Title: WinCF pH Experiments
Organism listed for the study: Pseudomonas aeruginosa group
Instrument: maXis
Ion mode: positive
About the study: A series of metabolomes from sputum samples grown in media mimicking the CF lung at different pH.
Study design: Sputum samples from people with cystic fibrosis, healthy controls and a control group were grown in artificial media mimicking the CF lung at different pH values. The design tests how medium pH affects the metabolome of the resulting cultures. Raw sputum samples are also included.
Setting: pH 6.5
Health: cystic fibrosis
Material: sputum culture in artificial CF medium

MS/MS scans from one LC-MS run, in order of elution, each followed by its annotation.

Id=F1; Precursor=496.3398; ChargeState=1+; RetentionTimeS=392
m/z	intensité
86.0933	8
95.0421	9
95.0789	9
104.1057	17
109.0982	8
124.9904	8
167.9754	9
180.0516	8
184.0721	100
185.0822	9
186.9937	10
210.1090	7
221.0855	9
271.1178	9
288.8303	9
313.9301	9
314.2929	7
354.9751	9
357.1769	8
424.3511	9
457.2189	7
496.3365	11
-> lysophosphatidylcholine; LPC 16:0; C24H50NO7P; [M+H]+. Branching and the place of the chain on the backbone are not determined.

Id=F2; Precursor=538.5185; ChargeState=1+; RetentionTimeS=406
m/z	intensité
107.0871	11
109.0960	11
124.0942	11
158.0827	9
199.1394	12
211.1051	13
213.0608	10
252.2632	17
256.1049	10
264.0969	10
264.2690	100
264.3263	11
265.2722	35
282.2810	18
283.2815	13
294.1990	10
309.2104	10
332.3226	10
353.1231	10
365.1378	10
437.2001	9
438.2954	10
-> Lipid: Cer 18:1;O2/16:0 (C34H67NO3, [M+H]+). Double-bond positions are not determined.
Annotated peaks: m/z 264.2690 C18H34N+

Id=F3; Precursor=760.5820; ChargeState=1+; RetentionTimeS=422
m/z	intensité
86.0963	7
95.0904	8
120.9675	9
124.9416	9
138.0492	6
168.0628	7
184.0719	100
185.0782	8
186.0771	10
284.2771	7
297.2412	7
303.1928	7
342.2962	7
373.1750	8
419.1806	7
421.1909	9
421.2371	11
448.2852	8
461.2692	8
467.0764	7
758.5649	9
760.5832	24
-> Level 3: PC 34:1 | C42H82NO8P | [M+H]+.
Annotated peaks: m/z 86.0963 C5H12N+; m/z 120.9675 C2H2O4P+; m/z 297.2412 C18H33O3+; m/z 373.1750 C18H30O6P+; m/z 421.2371 C20H38O7P+; m/z 760.5832 C42H83NO8P+ (precursor)

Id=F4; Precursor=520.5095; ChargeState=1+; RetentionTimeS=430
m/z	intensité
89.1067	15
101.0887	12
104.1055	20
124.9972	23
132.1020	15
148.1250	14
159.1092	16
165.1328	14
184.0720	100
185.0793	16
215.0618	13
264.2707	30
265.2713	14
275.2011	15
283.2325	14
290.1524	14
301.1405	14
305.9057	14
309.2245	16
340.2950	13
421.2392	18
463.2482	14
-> Cer 18:1;O2/16:0, C34H67NO3, [M+H-H2O]+; ceramide by its class-specific fragments. Double-bond positions are not determined.
Annotated peaks: m/z 132.1020 C6H14NO2+; m/z 148.1250 C11H16+•

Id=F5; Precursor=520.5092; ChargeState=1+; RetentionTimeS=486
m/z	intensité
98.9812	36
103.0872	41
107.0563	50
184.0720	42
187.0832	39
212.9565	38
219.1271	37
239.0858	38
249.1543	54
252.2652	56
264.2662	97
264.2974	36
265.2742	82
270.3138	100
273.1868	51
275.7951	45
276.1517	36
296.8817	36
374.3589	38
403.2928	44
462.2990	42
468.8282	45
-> [M+H-H2O]+ of Cer 18:1;O2/16:0, C34H67NO3 (rule-based lipid annotation).
Annotated peaks: m/z 270.3138 C18H40N+

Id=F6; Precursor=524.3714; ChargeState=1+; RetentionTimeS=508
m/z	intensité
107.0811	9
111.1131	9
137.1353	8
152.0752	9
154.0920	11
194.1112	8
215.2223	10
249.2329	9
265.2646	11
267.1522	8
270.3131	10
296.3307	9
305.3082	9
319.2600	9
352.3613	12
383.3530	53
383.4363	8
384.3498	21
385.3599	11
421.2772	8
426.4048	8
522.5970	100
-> Fragments are those of a lysophosphatidylethanolamine. Mass fits LPE 21:0, C26H54NO7P, as [M+H]+. The spectrum gives chain length, not branching or attachment site.
Annotated peaks: m/z 296.3307 C20H42N+; m/z 383.3530 C24H47O3+

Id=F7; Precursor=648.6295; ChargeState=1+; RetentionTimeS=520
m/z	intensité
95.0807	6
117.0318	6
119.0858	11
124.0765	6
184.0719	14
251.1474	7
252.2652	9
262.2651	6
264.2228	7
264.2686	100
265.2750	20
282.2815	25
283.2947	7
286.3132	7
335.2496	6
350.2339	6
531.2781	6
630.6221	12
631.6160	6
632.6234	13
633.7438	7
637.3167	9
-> [M+H]+ of Cer 18:1;O2/24:1, C42H81NO3 (rule-based lipid annotation). Double-bond positions are not determined.
Annotated peaks: m/z 119.0858 C9H11+; m/z 124.0765 C7H10NO+; m/z 264.2686 C18H34N+

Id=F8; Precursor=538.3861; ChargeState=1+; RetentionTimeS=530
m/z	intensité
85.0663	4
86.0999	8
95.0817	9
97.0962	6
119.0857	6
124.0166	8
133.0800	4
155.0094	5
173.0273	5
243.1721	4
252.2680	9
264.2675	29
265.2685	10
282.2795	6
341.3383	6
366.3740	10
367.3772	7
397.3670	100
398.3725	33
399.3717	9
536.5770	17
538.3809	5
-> Fragments are those of a lysophosphatidylethanolamine. Mass fits LPE 22:0, C27H56NO7P, as [M+H]+.
Annotated peaks: m/z 119.0857 C9H11+; m/z 124.0166 C2H7NO3P+; m/z 155.0094 C3H8O5P+; m/z 252.2680 C17H34N+; m/z 264.2675 C18H34N+; m/z 282.2795 C18H36NO+; m/z 366.3740 C24H48NO+; m/z 397.3670 C25H49O3+; m/z 538.3809 C27H57NO7P+ (precursor)

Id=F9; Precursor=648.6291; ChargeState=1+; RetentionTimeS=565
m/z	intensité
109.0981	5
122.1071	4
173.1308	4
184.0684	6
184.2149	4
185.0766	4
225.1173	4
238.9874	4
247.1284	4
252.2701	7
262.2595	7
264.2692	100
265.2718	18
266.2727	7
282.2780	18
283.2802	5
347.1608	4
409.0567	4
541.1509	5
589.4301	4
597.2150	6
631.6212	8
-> Head-group and chain ions give ceramide: Cer 18:1;O2/24:1, C42H81NO3, [M+H]+.
Annotated peaks: m/z 264.2692 C18H34N+; m/z 282.2780 C18H36NO+

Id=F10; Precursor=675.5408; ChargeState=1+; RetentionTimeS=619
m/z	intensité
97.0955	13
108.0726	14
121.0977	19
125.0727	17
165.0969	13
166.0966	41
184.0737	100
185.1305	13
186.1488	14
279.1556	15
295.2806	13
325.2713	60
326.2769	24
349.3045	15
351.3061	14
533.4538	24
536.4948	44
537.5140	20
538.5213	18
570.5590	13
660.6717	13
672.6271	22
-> sphingomyelin; SM 32:1;O2; C37H75N2O6P; [M+H]+. Sum composition; the individual chains are not resolved.
Annotated peaks: m/z 121.0977 C4H13N2O2+; m/z 186.1488 C10H20NO2+; m/z 325.2713 C20H37O3+; m/z 351.3061 C26H39+; m/z 538.5213 C34H68NO3+

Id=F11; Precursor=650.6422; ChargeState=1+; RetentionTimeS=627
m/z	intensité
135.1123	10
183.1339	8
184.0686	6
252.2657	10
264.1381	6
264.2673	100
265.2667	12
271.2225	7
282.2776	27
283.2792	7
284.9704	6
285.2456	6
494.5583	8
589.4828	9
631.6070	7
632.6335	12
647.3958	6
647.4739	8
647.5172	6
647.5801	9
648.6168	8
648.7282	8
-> Level 3: Cer 18:1;O2/24:0 | C42H83NO3 | [M+H]+.
Annotated peaks: m/z 264.2673 C18H34N+; m/z 282.2776 C18H36NO+; m/z 632.6335 C42H82NO2+ loss of H2O

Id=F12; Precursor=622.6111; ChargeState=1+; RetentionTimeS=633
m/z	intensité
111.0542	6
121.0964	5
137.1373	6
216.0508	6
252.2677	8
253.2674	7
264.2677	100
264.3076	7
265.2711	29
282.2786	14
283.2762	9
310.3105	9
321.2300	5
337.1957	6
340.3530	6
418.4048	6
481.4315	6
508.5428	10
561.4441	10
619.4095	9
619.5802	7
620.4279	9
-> Cer 18:1;O2/22:0, C40H79NO3, [M+H]+; ceramide by its class-specific fragments.
Annotated peaks: m/z 252.2677 C17H34N+; m/z 264.2677 C18H34N+; m/z 282.2786 C18H36NO+; m/z 310.3105 C20H40NO+; m/z 508.5428 C34H70NO+

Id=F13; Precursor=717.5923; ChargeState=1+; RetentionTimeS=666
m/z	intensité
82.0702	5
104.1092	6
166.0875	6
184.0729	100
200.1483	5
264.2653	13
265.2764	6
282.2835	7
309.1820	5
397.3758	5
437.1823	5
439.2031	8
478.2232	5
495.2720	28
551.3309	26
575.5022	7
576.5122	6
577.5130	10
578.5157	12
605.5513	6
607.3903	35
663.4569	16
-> Fragments are those of a sphingomyelin. Mass fits SM 35:1;O2, C40H81N2O6P, as [M+H]+.
Annotated peaks: m/z 397.3758 C24H49N2O2+; m/z 576.5122 C33H71NO4P+

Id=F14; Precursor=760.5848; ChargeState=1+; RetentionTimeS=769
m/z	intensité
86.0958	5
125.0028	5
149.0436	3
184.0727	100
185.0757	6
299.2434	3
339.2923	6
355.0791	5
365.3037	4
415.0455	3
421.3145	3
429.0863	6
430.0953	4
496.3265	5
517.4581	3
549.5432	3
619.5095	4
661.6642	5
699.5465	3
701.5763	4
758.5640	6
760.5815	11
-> Lipid: PC 34:1 (C42H82NO8P, [M+H]+).
Annotated peaks: m/z 86.0958 C5H12N+; m/z 760.5815 C42H83NO8P+ (precursor)
